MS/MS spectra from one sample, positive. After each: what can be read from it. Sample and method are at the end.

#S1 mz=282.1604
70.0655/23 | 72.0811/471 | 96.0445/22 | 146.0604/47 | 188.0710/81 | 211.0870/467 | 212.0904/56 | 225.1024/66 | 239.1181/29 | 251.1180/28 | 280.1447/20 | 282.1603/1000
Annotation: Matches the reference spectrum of 8-Hydroxy Mirtazapine. Formula C17H19N3O, ion [M+H]+, structure c12cc(O)cnc1N1CCN(C)CC1c1ccccc1C2. Observed at 2.4 min.
Peak formulas, by exact mass: 70.0655 C4H8N+ | 72.0811 C4H10N+ | 211.0870 C13H11N2O+ loss of C4H9N | 225.1024 C14H13N2O+ loss of C3H7N | 239.1181 C15H15N2O+ loss of C2H5N | 251.1180 C16H15N2O+ loss of CH5N | 282.1603 C17H20N3O+ precursor

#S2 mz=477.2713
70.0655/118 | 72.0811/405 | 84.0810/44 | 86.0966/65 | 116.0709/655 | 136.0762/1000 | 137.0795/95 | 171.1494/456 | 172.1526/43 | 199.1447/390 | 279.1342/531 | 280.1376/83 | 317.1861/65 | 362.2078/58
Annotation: C24H37N4O6+; most likely C24H36N4O6 as [M+H]+. No structure assigned. Likely class: Polypeptides. Observed at 2.4 min.
Structure candidates for C24H36N4O6 [M+H]+, most likely first: CC(C)C(N)C(=O)NC(C(=O)NC(Cc1ccc(O)cc1)C(=O)N1CCCC1C(=O)O)C(C)C (in silico) (19%) | not listed (81%)
Peak formulas, by exact mass: 70.0655 C4H8N+ | 72.0811 C4H10N+ | 84.0810 C5H10N+ | 86.0966 C5H12N+ | 116.0709 C5H10NO2+ | 136.0762 C8H10NO+ | 171.1494 C9H19N2O+ | 199.1447 C10H19N2O2+ | 279.1342 C14H19N2O4+ | 317.1861 C18H25N2O3+ | 362.2078 C19H28N3O4+

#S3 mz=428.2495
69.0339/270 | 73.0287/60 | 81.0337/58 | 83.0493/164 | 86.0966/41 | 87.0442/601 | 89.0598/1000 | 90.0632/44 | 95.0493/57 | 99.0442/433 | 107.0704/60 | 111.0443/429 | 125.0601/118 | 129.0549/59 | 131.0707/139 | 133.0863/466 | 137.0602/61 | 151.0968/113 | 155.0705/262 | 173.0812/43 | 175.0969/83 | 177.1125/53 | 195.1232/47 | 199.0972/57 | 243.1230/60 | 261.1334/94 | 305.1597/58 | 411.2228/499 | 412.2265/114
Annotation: C18H38NO10+; most likely C18H34O10 as [M+NH4]+. No structure assigned. Observed at 2.4 min.
Peak formulas, by exact mass: 69.0339 C4H5O+ | 73.0287 C3H5O2+ | 81.0337 C5H5O+ | 83.0493 C5H7O+ | 87.0442 C4H7O2+ | 89.0598 C4H9O2+ | 95.0493 C6H7O+ | 99.0442 C5H7O2+ | 107.0704 C4H11O3+ | 111.0443 C6H7O2+ | 125.0601 C7H9O2+ | 129.0549 C6H9O3+ | 131.0707 C6H11O3+ | 133.0863 C6H13O3+ | 137.0602 C8H9O2+ | 151.0968 C6H15O4+ | 155.0705 C8H11O3+ | 173.0812 C8H13O4+ | 175.0969 C8H15O4+ | 177.1125 C8H17O4+ | 195.1232 C8H19O5+ | 199.0972 C10H15O4+ | 411.2228 C18H35O10+ loss of NH3

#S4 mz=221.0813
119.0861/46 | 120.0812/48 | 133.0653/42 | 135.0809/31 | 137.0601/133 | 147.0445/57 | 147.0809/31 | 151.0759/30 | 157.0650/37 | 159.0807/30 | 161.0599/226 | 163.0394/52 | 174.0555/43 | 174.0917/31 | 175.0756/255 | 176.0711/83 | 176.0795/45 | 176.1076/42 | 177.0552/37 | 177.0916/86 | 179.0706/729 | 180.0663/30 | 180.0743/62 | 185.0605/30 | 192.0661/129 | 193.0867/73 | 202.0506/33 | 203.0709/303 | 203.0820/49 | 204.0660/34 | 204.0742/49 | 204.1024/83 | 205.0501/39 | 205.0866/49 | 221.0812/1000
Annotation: The ion is C12H13O4+. Observed at 2.5 min.
Peak formulas, by exact mass: 119.0861 C9H11+ | 133.0653 C9H9O+ loss of C3H4O3 | 135.0809 C9H11O+ loss of C3H2O3 | 137.0601 C8H9O2+ loss of C4H4O2 | 147.0445 C9H7O2+ loss of C3H6O2 | 147.0809 C10H11O+ loss of C2H2O3 | 151.0759 C9H11O2+ loss of C3H2O2 | 157.0650 C11H9O+ loss of CH2O2 + H2O | 159.0807 C11H11O+ loss of CH2O3 | 161.0599 C10H9O2+ loss of C2H4O2 | 163.0394 C9H7O3+ loss of C3H6O | 175.0756 C11H11O2+ loss of CH2O2 | 177.0552 C10H9O3+ loss of C2H4O | 177.0916 C11H13O2+ loss of CO2 | 179.0706 C10H11O3+ loss of C2H2O | 185.0605 C12H9O2+ loss of 2 H2O | 193.0867 C11H13O3+ loss of CO | 203.0709 C12H11O3+ loss of H2O | 205.0501 C11H9O4+ loss of CH4 | 221.0812 C12H13O4+ precursor

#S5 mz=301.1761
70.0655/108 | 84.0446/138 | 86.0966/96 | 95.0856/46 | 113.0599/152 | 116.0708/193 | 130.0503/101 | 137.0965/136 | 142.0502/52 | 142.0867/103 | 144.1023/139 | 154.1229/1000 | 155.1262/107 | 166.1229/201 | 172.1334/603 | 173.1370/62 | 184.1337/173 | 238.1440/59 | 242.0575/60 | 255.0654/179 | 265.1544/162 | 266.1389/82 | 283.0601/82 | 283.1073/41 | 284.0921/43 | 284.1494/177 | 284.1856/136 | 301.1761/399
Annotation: C14H25N2O5+; most likely C14H24N2O5 as [M+H]+. No structure assigned. Likely class: Carboxylic acids and derivatives. Observed at 2.4 min.
Structure candidates for C14H24N2O5 [M+H]+, most likely first: NC(CCC(=O)NCC1(CC(=O)O)CCCCC1)C(=O)O (in silico) (12%) | not listed (88%)
Peak formulas, by exact mass: 70.0655 C4H8N+ | 84.0446 C4H6NO+ | 86.0966 C5H12N+ | 95.0856 C7H11+ | 113.0599 C6H9O2+ | 116.0708 C5H10NO2+ | 130.0503 C5H8NO3+ | 137.0965 C9H13O+ | 142.0502 C6H8NO3+ | 142.0867 C7H12NO2+ | 144.1023 C7H14NO2+ | 154.1229 C9H16NO+ | 166.1229 C10H16NO+ | 172.1334 C9H18NO2+ | 184.1337 C10H18NO2+ | 238.1440 C13H20NO3+ loss of CH5NO2 | 265.1544 C14H21N2O3+ loss of 2 H2O | 266.1389 C14H20NO4+ loss of H2O + NH3 | 284.1494 C14H22NO5+ loss of NH3 | 301.1761 C14H25N2O5+ precursor

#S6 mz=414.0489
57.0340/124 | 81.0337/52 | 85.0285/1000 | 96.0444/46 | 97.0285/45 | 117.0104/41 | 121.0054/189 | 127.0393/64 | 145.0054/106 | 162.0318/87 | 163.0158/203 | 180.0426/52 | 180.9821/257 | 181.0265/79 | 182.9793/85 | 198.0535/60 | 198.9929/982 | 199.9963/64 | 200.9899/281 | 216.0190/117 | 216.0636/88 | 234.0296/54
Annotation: Tentative: Sucralose (C12H19Cl3O8, [M+NH4]+), OCC1OC(OC2(CCl)OC(CCl)C(O)C2O)C(O)C(O)C1Cl, or a close isomer. Belongs to Organic oxygen compounds / Organooxygen compounds. Observed at 2.4 min.
Peak formulas, by exact mass: 85.0285 C4H5O2+ | 121.0054 C4H6ClO2+ | 127.0393 C6H7O3+ | 145.0054 C6H6ClO2+ | 162.0318 C6H9ClNO2+ | 163.0158 C6H8ClO3+ | 180.0426 C6H11ClNO3+ | 180.9821 C6H7Cl2O2+ | 198.9929 C6H9Cl2O3+

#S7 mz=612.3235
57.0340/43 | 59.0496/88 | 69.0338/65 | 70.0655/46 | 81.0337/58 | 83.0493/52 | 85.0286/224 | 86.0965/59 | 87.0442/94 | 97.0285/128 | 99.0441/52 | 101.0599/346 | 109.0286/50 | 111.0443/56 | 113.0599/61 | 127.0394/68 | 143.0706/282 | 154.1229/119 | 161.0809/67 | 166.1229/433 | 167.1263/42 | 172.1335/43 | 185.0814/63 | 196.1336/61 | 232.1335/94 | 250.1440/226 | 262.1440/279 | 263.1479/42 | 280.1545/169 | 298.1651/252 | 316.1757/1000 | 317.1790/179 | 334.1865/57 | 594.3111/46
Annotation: The ion is C27H50NO14+. Observed at 2.4 min.
Peak formulas, by exact mass: 57.0340 C3H5O+ | 59.0496 C3H7O+ | 69.0338 C4H5O+ | 70.0655 C4H8N+ | 81.0337 C5H5O+ | 83.0493 C5H7O+ | 85.0286 C4H5O2+ | 86.0965 C5H12N+ | 87.0442 C4H7O2+ | 97.0285 C5H5O2+ | 99.0441 C5H7O2+ | 101.0599 C5H9O2+ | 109.0286 C6H5O2+ | 111.0443 C6H7O2+ | 113.0599 C6H9O2+ | 127.0394 C6H7O3+ | 143.0706 C7H11O3+ | 154.1229 C9H16NO+ | 161.0809 C7H13O4+ | 166.1229 C10H16NO+ | 172.1335 C9H18NO2+ | 185.0814 C9H13O4+ | 196.1336 C11H18NO2+ | 232.1335 C14H18NO2+ | 250.1440 C14H20NO3+ | 262.1440 C15H20NO3+ | 280.1545 C15H22NO4+ | 298.1651 C15H24NO5+ | 316.1757 C15H26NO6+ | 334.1865 C15H28NO7+ | 594.3111 C27H48NO13+ loss of H2O

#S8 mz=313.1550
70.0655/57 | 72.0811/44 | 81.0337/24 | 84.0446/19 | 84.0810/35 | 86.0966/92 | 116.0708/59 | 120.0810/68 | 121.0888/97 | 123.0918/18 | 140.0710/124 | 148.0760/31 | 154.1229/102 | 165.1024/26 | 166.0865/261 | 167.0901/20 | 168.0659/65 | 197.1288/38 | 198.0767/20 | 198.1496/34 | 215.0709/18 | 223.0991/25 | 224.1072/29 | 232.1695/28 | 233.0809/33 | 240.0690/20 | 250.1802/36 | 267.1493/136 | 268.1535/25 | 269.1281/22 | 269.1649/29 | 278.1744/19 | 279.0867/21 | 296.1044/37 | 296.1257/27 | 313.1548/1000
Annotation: C18H21N2O3+; most likely C18H20N2O3 as [M+H]+. No structure assigned. Likely class: Carboxylic acids and derivatives. Observed at 2.4 min.
Structure candidates for C18H20N2O3 [M+H]+, most likely first: Phe-Phe, NC(Cc1ccccc1)C(=O)NC(Cc1ccccc1)C(=O)O (15%) | not listed (85%)
Peak formulas, by exact mass: 70.0655 C4H8N+ | 72.0811 C4H10N+ | 81.0337 C5H5O+ | 84.0446 C4H6NO+ | 84.0810 C5H10N+ | 86.0966 C5H12N+ | 116.0708 C5H10NO2+ | 120.0810 C8H10N+ | 121.0888 C8H11N+• | 140.0710 C7H10NO2+ | 148.0760 C9H10NO+ | 154.1229 C9H16NO+ | 165.1024 C9H13N2O+ | 166.0865 C9H12NO2+ | 168.0659 C8H10NO3+ | 197.1288 C10H17N2O2+ | 215.0709 C13H11O3+ loss of C5H10N2 | 224.1072 C15H14NO+ loss of C3H7NO2 | 267.1493 C17H19N2O+ loss of CH2O2 | 269.1281 C16H17N2O2+ loss of C2H4O | 269.1649 C17H21N2O+ loss of CO2 | 313.1548 C18H21N2O3+ precursor

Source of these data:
Organism: Homo sapiens
Acquired on: Q Exactive
Preparation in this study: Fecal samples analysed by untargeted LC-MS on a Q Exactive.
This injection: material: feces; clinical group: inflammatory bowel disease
Project: IBD Stool Samples Metabolomics
Accession: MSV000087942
